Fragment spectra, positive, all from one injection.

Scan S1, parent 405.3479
98.0966 : 43.36 [C6H12N+]
114.0915 : 30.96 [C6H12NO+]
126.0915 : 100.00 [C7H12NO+]
149.0235 : 3.03
387.2681 : 3.78
Result: Best ion formula, uncertain: C25H45N2O2+. This ion alone may not settle the call. Retention time: 678 s.

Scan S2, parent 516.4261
81.0702 : 40.04 [C6H9+]
83.0857 : 42.48 [C6H11+]
95.0856 : 37.26 [C7H11+]
97.1013 : 40.89 [C7H13+]
109.1014 : 38.60 [C8H13+]
111.1170 : 19.46 [C8H15+]
119.0856 : 16.32 [C9H11+]
121.1014 : 14.18 [C9H13+]
123.1170 : 25.00 [C9H15+]
141.1273 : 15.06 [C9H17O+]
155.1068 : 18.69 [C9H15O2+]
173.1174 : 18.18 [C9H17O3+]
175.1485 : 15.76 [C13H19+]
245.2268 : 59.47 [C18H29+]
263.2373 : 51.32 [C18H31O+]
281.2482 : 48.36 [C18H33O2+]
299.2588 : 100.00 [C18H35O3+]
313.2748 : 37.45 [C19H37O3+]
Result: C29H58NO6+; most likely C29H54O6 as [M+NH4]+. No structure assigned. Retention time: 754 s.

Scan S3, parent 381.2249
81.0699 : 5.53 [C6H9+]
85.1015 : 5.75 [C6H13+]
89.0598 : 14.53 [C4H9O2+]
90.0631 : 5.02
93.0698 : 6.57 [C7H9+]
95.0858 : 4.99 [C7H11+]
107.0856 : 5.29 [C8H11+]
109.1014 : 5.19 [C8H13+]
111.1169 : 5.23 [C8H15+]
133.0857 : 6.12 [C6H13O3+]
182.1540 : 12.52
183.0628 : 9.31 [C7H12NaO4+]
195.1227 : 12.05 [C8H19O5+]
196.1263 : 6.49
297.1978 : 5.30
363.2737 : 5.42
364.3146 : 13.53
381.2249 : 100.00 [C19H34NaO6+ precursor]
Result: C19H34NaO6+; most likely C19H34O6 as [M+Na]+. No structure assigned. This ion alone may not settle the call. Retention time: 642 s.

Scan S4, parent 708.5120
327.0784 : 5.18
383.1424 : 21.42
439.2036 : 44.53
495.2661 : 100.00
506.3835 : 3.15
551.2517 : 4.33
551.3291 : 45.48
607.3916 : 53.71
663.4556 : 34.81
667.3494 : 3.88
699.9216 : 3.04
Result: Unknown. Retention time: 696 s.

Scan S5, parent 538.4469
109.1013 : 9.33 [C8H13+]
137.0961 : 3.16
154.1228 : 100.00 [C9H16NO+]
181.1221 : 7.06 [C11H17O2+]
274.2014 : 32.03 [C14H28NO4+]
418.3680 : 10.04 [C27H48NO2+]
462.3947 : 6.63 [C29H52NO3+ (C3H8O2 lost)]
Result: Composition C32H60NO5+; not identified further. Retention time: 720 s.

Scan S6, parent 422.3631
95.0856 : 22.50 [C7H11+]
97.1013 : 12.09 [C7H13+]
123.0806 : 4.02 [C8H11O+]
140.1071 : 100.00 [C8H14NO+]
158.1177 : 88.43 [C8H16NO2+]
Result: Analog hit: FA 18:1 amide of gamma-aminobutyric acid | [M+H]+ | delta +54.0470 | +C4H6. Formula C26H47NO3, [M+H]+. The scaffold is a hypothesis. Retention time: 685 s.

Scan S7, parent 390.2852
83.0858 : 33.59 [C6H11+]
93.0700 : 3.93
111.0806 : 36.50 [C7H11O+]
125.0962 : 7.78 [C8H13O+]
129.0911 : 3.57
135.1169 : 5.11 [C10H15+]
139.0755 : 31.59 [C8H11O2+]
143.1068 : 9.63 [C8H15O2+]
153.1276 : 6.32 [C10H17O+]
157.0862 : 26.73 [C8H13O3+]
171.1017 : 14.33 [C9H15O3+]
175.0968 : 4.17 [C8H15O4+]
189.1123 : 100.00 [C9H17O4+]
203.1279 : 11.88 [C10H19O4+]
359.2432 : 12.08 [C19H35O6+ (CH5N lost)]
Result: Composition C20H40NO6+; not identified further. Retention time: 647 s.

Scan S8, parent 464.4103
81.0702 : 4.49 [C6H9+]
84.0810 : 3.82
147.1169 : 5.13 [C11H15+]
182.1540 : 100.00 [C11H20NO+]
200.1646 : 93.07 [C11H22NO2+]
446.4023 : 10.27
464.4170 : 3.52
Result: Composition C29H54NO3+; not identified further. Retention time: 713 s.

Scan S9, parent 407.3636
98.0965 : 47.44 [C6H12N+]
114.0915 : 31.59 [C6H12NO+]
126.0915 : 100.00 [C7H12NO+]
Result: Composition C25H47N2O2+; not identified further. Retention time: 704 s.

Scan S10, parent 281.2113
79.0546 : 5.04 [C6H7+]
81.0702 : 10.66 [C6H9+]
83.0858 : 5.21 [C6H11+]
93.0700 : 8.76 [C7H9+]
95.0857 : 13.31 [C7H11+]
107.0857 : 15.14 [C8H11+]
109.0649 : 9.94 [C7H9O+]
109.1012 : 10.87 [C8H13+]
121.1013 : 4.86 [C9H13+]
123.1169 : 5.97 [C9H15+]
133.1011 : 5.42 [C10H13+]
135.0805 : 9.01 [C9H11O+]
135.1168 : 4.02 [C10H15+]
137.0966 : 4.62 [C9H13O+]
153.0911 : 100.00 [C9H13O2+]
238.2529 : 10.56
246.2301 : 4.10
249.1851 : 11.16 [C16H25O2+ (CH4O lost)]
Result: Composition C17H29O3+; not identified further. Retention time: 641 s.

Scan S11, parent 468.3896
83.0859 : 8.08 [C6H11+]
85.1014 : 55.42 [C6H13+]
87.0805 : 14.43 [C5H11O+]
89.0599 : 100.00
93.0702 : 5.80 [C7H9+]
95.0495 : 5.87 [C6H7O+]
95.0856 : 7.09 [C7H11+]
99.1169 : 5.78 [C7H15+]
103.0754 : 19.74 [C5H11O2+]
109.1014 : 5.39 [C8H13+]
133.0859 : 50.54
135.1172 : 6.42 [C10H15+]
177.1120 : 10.27
191.1274 : 6.93 [C9H19O4+]
229.2159 : 6.40 [C14H29O2+]
243.2322 : 27.76 [C15H31O2+]
283.1745 : 25.27 [C12H27O7+]
451.3644 : 8.48 [C24H51O7+ (NH3 lost)]
Result: C24H54NO7+; most likely C24H50O7 as [M+NH4]+. No structure assigned. Retention time: 652 s.

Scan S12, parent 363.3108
83.0858 : 6.03 [C6H11+]
85.0650 : 3.76
85.1014 : 26.00 [C6H13+]
87.0442 : 8.12 [C4H7O2+]
89.0599 : 100.00
103.0755 : 7.50 [C5H11O2+]
107.0704 : 3.48
131.1068 : 9.90 [C7H15O2+]
133.0860 : 8.08
195.1228 : 10.48 [C8H19O5+]
229.2166 : 5.94 [C14H29O2+]
287.2581 : 3.34
Result: C20H43O5+; most likely C20H42O5 as [M+H]+. No structure assigned. Class: Organooxygen compounds. Retention time: 654 s.

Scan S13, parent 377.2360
77.0059 : 5.63 [C2H5OS+]
85.1014 : 10.92 [C6H13+]
87.0442 : 10.01 [C4H7O2+]
105.0006 : 56.88 [C3H5O2S+]
119.0163 : 100.00 [C4H7O2S+]
137.0268 : 5.78 [C4H9O3S+]
191.0374 : 11.17 [C7H11O4S+]
Result: C19H37O5S+; most likely C19H36O5S as [M+H]+. No structure assigned. Class: Carboxylic acids and derivatives. Retention time: 652 s.

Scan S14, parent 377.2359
77.0059 : 4.63 [C2H5OS+]
85.1014 : 11.79 [C6H13+]
87.0443 : 12.41 [C4H7O2+]
105.0006 : 58.11 [C3H5O2S+]
119.0162 : 100.00 [C4H7O2S+]
137.0270 : 5.51 [C4H9O3S+]
191.0375 : 10.38 [C7H11O4S+]
377.2399 : 3.11 [C19H37O5S+ precursor]
Result: C19H37O5S+; most likely C19H36O5S as [M+H]+. No structure assigned. Class: Carboxylic acids and derivatives. Retention time: 687 s.

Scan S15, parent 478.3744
75.0443 : 8.04 [C3H7O2+]
103.0755 : 10.39 [C5H11O2+]
109.1014 : 15.00 [C8H13+]
121.0862 : 7.79 [C5H13O3+]
121.1015 : 3.59
133.1013 : 3.69
139.1116 : 9.87 [C9H15O+]
155.1067 : 4.51 [C9H15O2+]
173.1176 : 5.88 [C9H17O3+]
181.1227 : 3.63
183.1382 : 6.85 [C11H19O2+]
199.1330 : 100.00 [C11H19O3+]
201.1486 : 4.24 [C11H21O3+]
213.1483 : 6.59 [C12H21O3+]
229.1438 : 20.36 [C12H21O4+]
273.1698 : 19.91
341.2692 : 4.40
385.2952 : 17.32 [C22H41O5+ (C3H11NO2 lost)]
Result: C25H52NO7+; most likely C25H48O7 as [M+NH4]+. No structure assigned. Retention time: 675 s.

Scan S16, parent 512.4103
109.1013 : 12.84 [C8H13+]
111.1170 : 3.02
119.0856 : 3.94
137.0965 : 3.98
154.1228 : 100.00 [C9H16NO+]
248.1648 : 48.14 [C15H22NO2+]
418.3695 : 8.84 [C27H48NO2+ (C6H6O lost)]
Result: Composition C33H54NO3+; not identified further. Retention time: 747 s.

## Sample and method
Source given for the study: environmental samples
Instrument: Q Exactive
Run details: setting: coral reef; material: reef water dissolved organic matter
Study: Moorea2021 Diel PearlJam Recharge
MassIVE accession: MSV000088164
